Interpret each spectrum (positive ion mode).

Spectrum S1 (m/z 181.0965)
abundant (over 50%) | 181.096 [precursor]
less abundant (15 to 50%) | 163.086 [C9H11N2O+ loss of H2O]
low abundance (up to 15%) | 91.054 [C7H7+ loss of C2H6N2O2] 93.046 95.050 107.050 108.081 [C7H10N+ loss of C2H3NO2] 119.049 [C8H7O+ loss of CH6N2O] 120.068 121.039 [C6H5N2O+ loss of C3H8O] 122.046 123.045 135.091 [C8H11N2+ loss of CH2O2] 136.077 139.050 [C6H7N2O2+ loss of C3H6] 140.055 164.089
Which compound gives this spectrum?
Ion formula C9H13N2O2+; adduct and structure open. RT = 0.4 min

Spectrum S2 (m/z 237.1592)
abundant (over 50%) | 219.149 [C13H19N2O+ loss of H2O]
less abundant (15 to 50%) | 135.091 [C8H11N2+ loss of C5H10O2] 191.152 [C12H19N2+ loss of CH2O2] 237.161 [precursor]
low abundance (up to 15%) | 94.052 104.041 108.070 112.989 113.033 121.074 [C7H9N2+ loss of C6H12O2] 122.082 122.145 123.029 123.090 128.050 130.063 [C9H8N+ loss of C4H13NO2] 132.044 134.065 136.101 146.066 148.099 149.057 149.107 151.120 163.129 169.081 174.101 176.100 184.060 192.161 201.141 203.075 207.051 210.106 215.066 220.152
Best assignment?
Best ion formula, uncertain: C13H21N2O2+. RT = 2.6 min

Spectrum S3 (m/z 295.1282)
abundant (over 50%) | 120.081 [C8H10N+ loss of C6H9NO5]
low abundance (up to 15%) | 91.055 103.054 [C8H7+ loss of C6H12N2O5] 105.068 107.060 110.062 119.050 121.082 123.043 123.060 130.049 [C5H8NO3+ loss of C9H11NO2] 130.071 131.055 136.073 142.087 144.081 146.058 [C9H8NO+ loss of C5H11NO4] 149.025 158.062 161.106 165.105 165.139 173.067 176.073 176.096 199.079 205.095 216.109 219.071 234.110 [C13H16NO3+ loss of CH3NO2] 249.195 250.198 254.108 262.104 265.146 293.155
Which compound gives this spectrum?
Likely formula C14H18N2O5 ([M+H]+, ion C14H19N2O5+). Class: Carboxylic acids and derivatives. RT = 0.5 min

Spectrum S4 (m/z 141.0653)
abundant (over 50%) | 93.045 [C5H5N2+ loss of CH4O2] 121.040
less abundant (15 to 50%) | 81.045 [C4H5N2+ loss of C2H4O2] 94.047 95.059 [C5H7N2+ loss of CH2O2] 123.056 [C6H7N2O+ loss of H2O]
low abundance (up to 15%) | 77.949 82.025 96.061 98.060 [C5H8NO+ loss of HNCO] 121.074 122.046 122.076 122.093 123.091 125.105 126.087 139.048 139.079 141.066 [precursor]
Annotation?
Likely formula C6H8N2O2 ([M+H]+, ion C6H9N2O2+). RT = 0.3 min.
Structure candidates for C6H8N2O2 [M+H]+, most likely first: 0.35 imidazole propionate, O=C(O)CCc1c[nH]cn1 | 0.04 1-hydroxy-3-(1H-imidazol-4-yl)propan-2-one, O=C(CO)Cc1c[nH]cn1 | 0.61 none of these

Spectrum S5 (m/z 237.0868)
abundant (over 50%) | 146.059 [C9H8NO+ loss of C2H5NO3]
less abundant (15 to 50%) | 128.049 [C9H6N+ loss of C2H7NO4] 132.044 [C8H6NO+ loss of C3H7NO3] 147.060
low abundance (up to 15%) | 84.082 91.054 [C7H7+ loss of C4H6N2O4] 96.079 99.064 103.054 104.051 106.068 116.069 118.064 [C8H8N+ loss of C3H5NO4] 119.049 121.053 121.072 129.049 130.065 [C9H8N+ loss of C2H5NO4] 131.067 136.074 [C8H10NO+ loss of C3H3NO3] 137.104 145.077 149.108 151.088 155.061 156.058 157.074 [C10H9N2+ loss of CH4O4] 157.098 158.058 [C10H8NO+ loss of CH5NO3] 159.064 167.085 173.071 [C10H9N2O+ loss of CH2O2 + H2O] 174.053 [C10H8NO2+ loss of CH5NO2] 179.113 221.126 235.005
Which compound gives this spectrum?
Likely formula C11H12N2O4 ([M+H]+, ion C11H13N2O4+). RT = 0.4 min.
Structure candidates for C11H12N2O4 [M+H]+, most likely first: 0.31 3-(3-hydroxy-2-oxo-2,3-dihydro-1H-indol-3-yl)-alanine, NC(CC1(O)C(=O)Nc2ccccc21)C(=O)O | 0.11 O=C(O)C1CC2c3ccccc3N(O)C2(O)N1 | 0.04 2-amino-3-(3,4-dihydroxyindol-3-yl)propanoic acid, NC(CC1(O)C=Nc2cccc(O)c21)C(=O)O | 0.54 none of these

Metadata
Sample origin: Mus musculus
Mass spectrometer: impact
Material: caecum tissue
Method: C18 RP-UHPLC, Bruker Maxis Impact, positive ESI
Extract: methanol-water (1:1)
Health: healthy
Project: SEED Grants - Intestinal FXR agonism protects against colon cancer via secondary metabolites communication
Tags: SEED Grants, Mouse, GNPS, Metabolomics
MassIVE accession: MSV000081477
